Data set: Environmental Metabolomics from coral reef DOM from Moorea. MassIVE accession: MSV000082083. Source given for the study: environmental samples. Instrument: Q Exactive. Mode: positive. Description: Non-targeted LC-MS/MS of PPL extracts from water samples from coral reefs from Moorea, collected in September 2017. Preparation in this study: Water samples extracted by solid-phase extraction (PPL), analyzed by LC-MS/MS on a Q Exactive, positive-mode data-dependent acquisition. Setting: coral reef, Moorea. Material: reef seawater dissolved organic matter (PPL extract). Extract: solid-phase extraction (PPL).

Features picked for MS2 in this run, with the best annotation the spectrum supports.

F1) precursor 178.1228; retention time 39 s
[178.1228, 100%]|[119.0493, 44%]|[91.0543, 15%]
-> Ion formula C11H16NO+; adduct and structure open.
Ranked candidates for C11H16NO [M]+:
- 15% trimethyl(phenacyl)azanium, C[N+](C)(C)CC(=O)c1ccccc1
- 5% (2-formylphenyl)methyl-trimethylazanium, C[N+](C)(C)Cc1ccccc1C=O
- 80% not listed

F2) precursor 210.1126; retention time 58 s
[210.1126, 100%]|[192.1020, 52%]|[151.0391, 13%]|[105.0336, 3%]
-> Fragment formulas: 192.1020 C11H14NO2+, 151.0391 C8H7O3+. Ion formula C11H16NO3+; adduct and structure open.

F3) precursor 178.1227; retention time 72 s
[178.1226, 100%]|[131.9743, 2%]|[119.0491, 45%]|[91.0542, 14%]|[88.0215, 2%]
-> Fragments: 119.0491 C8H7O+, 91.0542 C7H7+. Ion formula C11H16NO+; adduct and structure open.
Ranked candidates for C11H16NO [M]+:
- 51% trimethyl(phenacyl)azanium, C[N+](C)(C)CC(=O)c1ccccc1
- 49% not listed

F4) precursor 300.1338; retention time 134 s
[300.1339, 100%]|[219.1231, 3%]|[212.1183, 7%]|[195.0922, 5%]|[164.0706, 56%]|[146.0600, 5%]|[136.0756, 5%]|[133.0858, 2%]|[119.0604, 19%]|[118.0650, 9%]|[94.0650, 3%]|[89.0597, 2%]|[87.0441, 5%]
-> Best ion formula, uncertain: C16H18N3O3+.

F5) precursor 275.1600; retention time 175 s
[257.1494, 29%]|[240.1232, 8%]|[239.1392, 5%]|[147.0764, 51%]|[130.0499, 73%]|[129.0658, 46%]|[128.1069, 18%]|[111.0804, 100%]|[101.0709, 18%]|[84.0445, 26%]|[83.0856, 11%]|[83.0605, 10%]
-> Fragment formulas: 147.0764 C5H11N2O3+, 130.0499 C5H8NO3+, 111.0804 C7H11O+. Ion C12H23N2O5+, likely [M+H]+ of C12H22N2O5; structure open.
Ranked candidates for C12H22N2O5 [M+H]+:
- 30% N(2)-(3-hydroxy-3-methylhexanoyl)-glutamine, CCCC(C)(O)CC(=O)NC(CCC(N)=O)C(=O)O
- 3% 5-amino-2-(3-hydroxyheptanoylamino)-5-oxopentanoic acid, CCCCC(O)CC(=O)NC(CCC(N)=O)C(=O)O (in silico)
- 67% not listed

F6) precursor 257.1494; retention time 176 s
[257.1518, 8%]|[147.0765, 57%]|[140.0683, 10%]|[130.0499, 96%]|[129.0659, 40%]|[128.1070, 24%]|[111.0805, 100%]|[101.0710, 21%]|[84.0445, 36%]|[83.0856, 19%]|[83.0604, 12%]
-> Ion formula C12H21N2O4+; adduct and structure open.

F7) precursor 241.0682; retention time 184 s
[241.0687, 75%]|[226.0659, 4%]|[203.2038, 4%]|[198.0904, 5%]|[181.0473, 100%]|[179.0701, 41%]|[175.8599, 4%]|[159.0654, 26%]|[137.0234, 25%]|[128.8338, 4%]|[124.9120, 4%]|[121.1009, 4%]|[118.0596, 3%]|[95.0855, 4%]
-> Fragment formulas: 181.0473 C7H10NaO4+, 159.0654 C7H11O4+. [M+Na]+ of C9H14O6: triacetin, CC(=O)OCC(COC(C)=O)OC(C)=O, or an isomer much like it.
Ranked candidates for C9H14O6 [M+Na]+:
- 42% triacetin, CC(=O)OCC(COC(C)=O)OC(C)=O
- 58% not listed

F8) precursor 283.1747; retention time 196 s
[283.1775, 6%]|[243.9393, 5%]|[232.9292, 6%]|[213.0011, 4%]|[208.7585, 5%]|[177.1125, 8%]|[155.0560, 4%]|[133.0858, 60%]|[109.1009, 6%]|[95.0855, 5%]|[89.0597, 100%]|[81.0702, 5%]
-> Peaks explained: 177.1125 C8H17O4+, 133.0858 C6H13O3+, 109.1009 C8H13+, 89.0597 C4H9O2+. Ion formula C12H27O7+; adduct and structure open. May be an in-source fragment.

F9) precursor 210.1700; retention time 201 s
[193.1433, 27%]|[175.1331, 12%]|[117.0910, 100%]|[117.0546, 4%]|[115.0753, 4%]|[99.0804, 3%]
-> Ion C9H24NO4+, likely [M+NH4]+ of C9H20O4; structure open.
Ranked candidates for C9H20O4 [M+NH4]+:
- 12% 1-[2-(2-hydroxypropoxy)propoxy]propan-2-ol, CC(O)COCC(C)OCC(C)O
- 8% 3-[3-(3-hydroxypropoxy)propoxy]propan-1-ol, OCCCOCCCOCCCO
- 80% not listed

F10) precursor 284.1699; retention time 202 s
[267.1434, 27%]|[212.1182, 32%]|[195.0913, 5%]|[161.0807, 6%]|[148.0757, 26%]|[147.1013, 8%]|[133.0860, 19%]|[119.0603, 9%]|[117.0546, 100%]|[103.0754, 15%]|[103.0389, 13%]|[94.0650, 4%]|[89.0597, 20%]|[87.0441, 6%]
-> Ion formula C11H26NO7+; adduct and structure open.

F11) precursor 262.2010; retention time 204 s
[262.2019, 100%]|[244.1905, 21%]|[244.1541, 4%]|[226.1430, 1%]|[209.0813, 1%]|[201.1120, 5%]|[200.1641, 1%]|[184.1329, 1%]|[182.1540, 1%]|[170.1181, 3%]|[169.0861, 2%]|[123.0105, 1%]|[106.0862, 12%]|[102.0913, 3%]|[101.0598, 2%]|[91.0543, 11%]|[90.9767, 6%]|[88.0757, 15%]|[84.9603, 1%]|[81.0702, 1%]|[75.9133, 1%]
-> Fragments: 244.1905 C13H26NO3+, 106.0862 C4H12NO2+, 91.0543 C7H7+, 88.0757 C4H10NO+. Ion C13H28NO4+, likely [M+H]+ of C13H27NO4; structure open.

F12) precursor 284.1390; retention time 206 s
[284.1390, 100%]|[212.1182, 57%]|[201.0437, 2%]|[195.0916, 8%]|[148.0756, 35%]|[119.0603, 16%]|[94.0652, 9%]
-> Ion formula C16H18N3O2+; adduct and structure open.

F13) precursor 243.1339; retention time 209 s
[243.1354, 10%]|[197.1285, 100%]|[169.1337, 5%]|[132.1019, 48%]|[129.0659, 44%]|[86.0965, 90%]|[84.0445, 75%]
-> Peaks explained: 197.1285 C10H17N2O2+, 86.0965 C5H12N+, 84.0445 C4H6NO+. Ion C11H19N2O4+, likely [M+H]+ of C11H18N2O4; structure open.
Ranked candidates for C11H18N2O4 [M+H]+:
- 7% 3-(5-butan-2-yl-3,6-dioxopiperazin-2-yl)propanoic acid, CCC(C)C1NC(=O)C(CCC(=O)O)NC1=O
- 6% PyroglutamylIsoleucine, CCC(C)C(NC(=O)C1CCC(=O)N1)C(=O)O
- 5% Pyroglutamylleucine, CC(C)CC(NC(=O)C1CCC(=O)N1)C(=O)O
- 82% not listed

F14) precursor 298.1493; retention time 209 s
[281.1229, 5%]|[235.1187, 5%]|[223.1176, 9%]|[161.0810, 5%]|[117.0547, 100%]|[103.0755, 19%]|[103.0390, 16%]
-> Peaks explained: 117.0547 C5H9O3+, 103.0755 C5H11O2+. Ion formula C11H24NO8+; adduct and structure open.

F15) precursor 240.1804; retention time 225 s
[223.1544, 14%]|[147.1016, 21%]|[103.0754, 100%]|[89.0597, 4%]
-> Assigned ions: 223.1544 C10H23O5+, 147.1016 C7H15O3+, 103.0754 C5H11O2+, 89.0597 C4H9O2+. Tetraglyme, COCCOCCOCCOCCOC; C10H22O5, [M+NH4]+. No standard was run.
Ranked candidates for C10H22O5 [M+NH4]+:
- 97% Tetraglyme, COCCOCCOCCOCCOC
- 3% not listed

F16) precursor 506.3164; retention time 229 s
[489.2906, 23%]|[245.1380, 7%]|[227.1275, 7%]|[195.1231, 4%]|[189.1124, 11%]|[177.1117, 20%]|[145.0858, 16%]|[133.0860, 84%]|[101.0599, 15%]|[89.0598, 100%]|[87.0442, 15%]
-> Ion C21H48NO12+, likely [M+NH4]+ of C21H44O12; structure open.
Ranked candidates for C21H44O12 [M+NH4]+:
- 6% OCCOCCOCCOCCOCCOCC(O)COCCOCCOCCOCCO (in silico)
- 6% OCCOCCOCCOCCOCCOCCOCC(O)COCCOCCOCCO (in silico)
- 88% not listed

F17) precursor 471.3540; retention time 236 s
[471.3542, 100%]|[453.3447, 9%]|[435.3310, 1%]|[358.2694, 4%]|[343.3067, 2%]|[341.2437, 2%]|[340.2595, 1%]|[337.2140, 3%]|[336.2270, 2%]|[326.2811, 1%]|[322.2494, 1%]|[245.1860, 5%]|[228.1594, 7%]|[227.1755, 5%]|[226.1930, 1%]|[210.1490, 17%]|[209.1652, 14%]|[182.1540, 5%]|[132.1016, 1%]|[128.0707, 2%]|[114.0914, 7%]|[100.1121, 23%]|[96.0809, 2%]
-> Ion C24H47N4O5+, likely [M+H]+ of C24H46N4O5; structure open.

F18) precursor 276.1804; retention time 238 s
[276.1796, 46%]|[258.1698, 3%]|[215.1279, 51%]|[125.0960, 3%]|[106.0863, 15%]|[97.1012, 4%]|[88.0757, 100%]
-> Ion C13H26NO5+, likely [M+H]+ of C13H25NO5; structure open.
Ranked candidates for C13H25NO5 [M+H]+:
- 20% O=C(O)CCCCCCCC(=O)OCCNCCO (in silico)
- 80% not listed
